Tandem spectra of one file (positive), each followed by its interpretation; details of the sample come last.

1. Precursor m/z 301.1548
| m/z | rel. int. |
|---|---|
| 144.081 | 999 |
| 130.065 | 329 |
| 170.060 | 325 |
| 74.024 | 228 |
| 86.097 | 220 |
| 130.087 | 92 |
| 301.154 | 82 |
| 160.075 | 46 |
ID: Composition C17H21N2O3+; not identified further. (p = 0.99). RT 4.9 min.

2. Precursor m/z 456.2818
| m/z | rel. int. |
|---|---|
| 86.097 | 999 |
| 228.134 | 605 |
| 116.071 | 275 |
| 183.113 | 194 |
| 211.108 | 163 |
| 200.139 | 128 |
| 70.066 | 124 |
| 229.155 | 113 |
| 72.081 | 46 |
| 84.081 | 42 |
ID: Likely formula C21H37N5O6 ([M+H]+, ion C21H38N5O6+). (p = 0.96). RT 4.7 min.

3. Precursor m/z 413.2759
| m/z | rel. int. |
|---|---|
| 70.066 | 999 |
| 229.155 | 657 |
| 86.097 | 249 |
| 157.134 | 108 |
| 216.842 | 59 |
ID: Likely formula C20H36N4O5 ([M+H]+, ion C20H37N4O5+). Class: Polypeptides. (p = 0.99). RT 4.7 min.

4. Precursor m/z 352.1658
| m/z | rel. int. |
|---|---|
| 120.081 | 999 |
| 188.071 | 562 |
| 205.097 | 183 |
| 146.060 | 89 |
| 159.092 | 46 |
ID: Level 2: H-phe-trp-oh | C20H21N3O3 | [M+H]+ | NC(Cc1ccccc1)C(=O)NC(Cc1c[nH]c2ccccc12)C(=O)O. RT 5.0 min.

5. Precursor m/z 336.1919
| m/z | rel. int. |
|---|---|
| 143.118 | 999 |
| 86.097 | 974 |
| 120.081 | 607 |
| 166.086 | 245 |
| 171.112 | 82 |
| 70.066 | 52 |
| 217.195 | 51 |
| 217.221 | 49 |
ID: Likely formula C17H25N3O4 ([M+H]+, ion C17H26N3O4+). (p = 0.98). RT 4.9 min.
Possible structures for C17H25N3O4 [M+H]+ (probability): Gly-Leu-Phe, CC(C)CC(NC(=O)CN)C(=O)NC(Cc1ccccc1)C(=O)O: 20%; Leu-Gly-Phe, CC(C)CC(N)C(=O)NCC(=O)NC(Cc1ccccc1)C(=O)O: 5%; Val-Ala-Phe, CC(NC(=O)C(N)C(C)C)C(=O)NC(Cc1ccccc1)C(=O)O: 4%; other: 71%

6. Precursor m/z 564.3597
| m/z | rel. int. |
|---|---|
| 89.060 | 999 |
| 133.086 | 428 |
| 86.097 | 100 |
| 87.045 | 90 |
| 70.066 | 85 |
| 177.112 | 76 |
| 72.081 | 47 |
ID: Composition C24H54NO13+; not identified further. Class: Organooxygen compounds. (p = 1.00). RT 5.1 min.

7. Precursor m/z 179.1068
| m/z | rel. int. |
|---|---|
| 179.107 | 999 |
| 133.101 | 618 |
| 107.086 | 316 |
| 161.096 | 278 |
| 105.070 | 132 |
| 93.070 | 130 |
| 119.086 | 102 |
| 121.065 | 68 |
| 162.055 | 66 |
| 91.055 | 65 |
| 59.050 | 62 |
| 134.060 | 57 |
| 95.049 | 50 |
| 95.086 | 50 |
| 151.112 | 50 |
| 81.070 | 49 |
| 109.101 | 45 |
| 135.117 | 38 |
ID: Composition C11H15O2+; not identified further. (p = 1.00). RT 5.2 min.

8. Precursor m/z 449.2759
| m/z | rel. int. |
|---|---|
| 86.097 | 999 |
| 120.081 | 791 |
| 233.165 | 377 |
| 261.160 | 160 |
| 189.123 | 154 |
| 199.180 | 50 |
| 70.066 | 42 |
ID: Likely formula C23H36N4O5 ([M+H]+, ion C23H37N4O5+). Class: Polypeptides. (p = 0.97). RT 5.3 min.

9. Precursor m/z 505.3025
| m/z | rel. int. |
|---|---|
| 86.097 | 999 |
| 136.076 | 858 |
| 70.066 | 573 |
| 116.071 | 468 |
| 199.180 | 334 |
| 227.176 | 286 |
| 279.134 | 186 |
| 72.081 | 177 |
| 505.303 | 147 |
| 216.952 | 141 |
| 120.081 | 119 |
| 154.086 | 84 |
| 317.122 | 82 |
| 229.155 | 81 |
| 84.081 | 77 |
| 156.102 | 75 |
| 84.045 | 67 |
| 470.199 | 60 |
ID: Likely formula C26H40N4O6 ([M+H]+, ion C26H41N4O6+). (p = 0.95). RT 5.0 min.

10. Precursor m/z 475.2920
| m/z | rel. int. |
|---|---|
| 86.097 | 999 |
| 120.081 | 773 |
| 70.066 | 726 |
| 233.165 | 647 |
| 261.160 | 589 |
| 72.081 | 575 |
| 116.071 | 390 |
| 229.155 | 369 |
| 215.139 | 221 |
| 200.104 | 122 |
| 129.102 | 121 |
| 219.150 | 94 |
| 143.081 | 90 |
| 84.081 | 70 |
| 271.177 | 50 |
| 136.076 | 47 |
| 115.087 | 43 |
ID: Likely formula C25H38N4O5 ([M+H]+, ion C25H39N4O5+). (p = 0.92). RT 5.1 min.

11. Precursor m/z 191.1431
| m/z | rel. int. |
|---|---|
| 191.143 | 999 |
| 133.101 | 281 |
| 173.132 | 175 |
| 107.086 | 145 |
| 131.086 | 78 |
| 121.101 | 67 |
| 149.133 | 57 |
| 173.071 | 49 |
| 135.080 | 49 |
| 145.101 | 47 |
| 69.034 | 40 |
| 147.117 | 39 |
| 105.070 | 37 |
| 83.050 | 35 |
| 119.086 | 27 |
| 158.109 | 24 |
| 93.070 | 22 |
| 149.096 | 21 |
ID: Composition C13H19O+; not identified further. (p = 1.00). RT 5.3 min.

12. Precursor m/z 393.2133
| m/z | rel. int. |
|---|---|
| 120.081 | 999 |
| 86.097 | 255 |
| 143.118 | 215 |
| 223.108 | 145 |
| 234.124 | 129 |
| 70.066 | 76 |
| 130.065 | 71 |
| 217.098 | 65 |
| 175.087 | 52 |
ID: Likely formula C19H28N4O5 ([M+H]+, ion C19H29N4O5+). Class: Polypeptides. (p = 0.97). RT 4.7 min.

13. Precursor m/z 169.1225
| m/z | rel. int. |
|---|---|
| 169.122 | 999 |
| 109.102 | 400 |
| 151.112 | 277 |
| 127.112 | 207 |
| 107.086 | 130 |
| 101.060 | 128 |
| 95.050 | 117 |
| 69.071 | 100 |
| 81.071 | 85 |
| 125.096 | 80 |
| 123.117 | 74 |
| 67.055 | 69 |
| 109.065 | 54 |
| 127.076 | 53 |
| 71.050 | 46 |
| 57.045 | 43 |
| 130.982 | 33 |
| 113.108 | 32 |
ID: Composition C10H17O2+; not identified further. (p = 1.00). RT 5.0 min.

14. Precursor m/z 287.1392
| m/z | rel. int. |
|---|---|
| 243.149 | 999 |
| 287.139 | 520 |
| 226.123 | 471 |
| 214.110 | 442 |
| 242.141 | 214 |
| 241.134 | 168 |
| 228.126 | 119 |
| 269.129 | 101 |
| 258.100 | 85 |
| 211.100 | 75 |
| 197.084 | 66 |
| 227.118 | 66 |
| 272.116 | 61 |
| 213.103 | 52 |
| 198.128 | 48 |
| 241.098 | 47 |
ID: Likely formula C16H18N2O3 ([M+H]+, ion C16H19N2O3+). (p = 0.95). RT 5.1 min.

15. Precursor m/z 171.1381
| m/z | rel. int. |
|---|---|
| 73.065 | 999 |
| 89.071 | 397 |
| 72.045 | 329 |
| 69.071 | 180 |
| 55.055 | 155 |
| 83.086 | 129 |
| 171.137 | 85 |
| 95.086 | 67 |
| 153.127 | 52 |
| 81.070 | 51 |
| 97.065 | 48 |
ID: Likely formula C10H18O2 ([M+H]+, ion C10H19O2+). (p = 0.92). RT 5.2 min.

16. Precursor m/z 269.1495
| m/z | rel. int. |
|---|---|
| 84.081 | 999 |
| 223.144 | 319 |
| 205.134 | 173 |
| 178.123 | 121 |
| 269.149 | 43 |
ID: Likely formula C13H20N2O4 ([M+H]+, ion C13H21N2O4+). Class: Carboxylic acids and derivatives. (p = 0.93). RT 4.6 min.
Possible structures for C13H20N2O4 [M+H]+ (probability): C#CC1CCOC1C(=O)NCCCCC(N)C(=O)O: 10%; other: 90%

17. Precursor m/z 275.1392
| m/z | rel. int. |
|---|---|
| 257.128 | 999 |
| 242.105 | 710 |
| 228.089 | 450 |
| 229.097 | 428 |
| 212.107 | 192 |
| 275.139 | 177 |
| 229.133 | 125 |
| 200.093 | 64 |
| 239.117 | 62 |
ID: Likely formula C15H18N2O3 ([M+H]+, ion C15H19N2O3+). (p = 0.94). RT 4.9 min.

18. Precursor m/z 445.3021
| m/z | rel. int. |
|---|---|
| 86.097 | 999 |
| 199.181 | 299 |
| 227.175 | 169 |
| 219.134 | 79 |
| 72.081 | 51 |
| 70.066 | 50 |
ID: Likely formula C21H40N4O6 ([M+H]+, ion C21H41N4O6+). (p = 0.96). RT 4.5 min.

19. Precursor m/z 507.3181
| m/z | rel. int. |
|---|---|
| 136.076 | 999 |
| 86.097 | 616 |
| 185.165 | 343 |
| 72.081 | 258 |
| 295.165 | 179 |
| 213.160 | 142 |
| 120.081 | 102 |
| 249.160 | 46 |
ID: Likely formula C26H42N4O6 ([M+H]+, ion C26H43N4O6+). Class: Polypeptides. (p = 1.00). RT 5.3 min.

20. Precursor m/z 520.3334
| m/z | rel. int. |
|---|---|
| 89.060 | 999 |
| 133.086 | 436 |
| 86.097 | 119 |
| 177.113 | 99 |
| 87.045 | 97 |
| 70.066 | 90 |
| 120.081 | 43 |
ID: Composition C22H50NO12+; not identified further. (p = 0.98). RT 4.9 min.

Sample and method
Organism: Chlorogloeopsis fritschii PCC 6912
Mass spectrometer: Q Exactive HF
Setting: shaking flask culture
Material: culture supernatant
Extract: solid phase extraction
Dataset: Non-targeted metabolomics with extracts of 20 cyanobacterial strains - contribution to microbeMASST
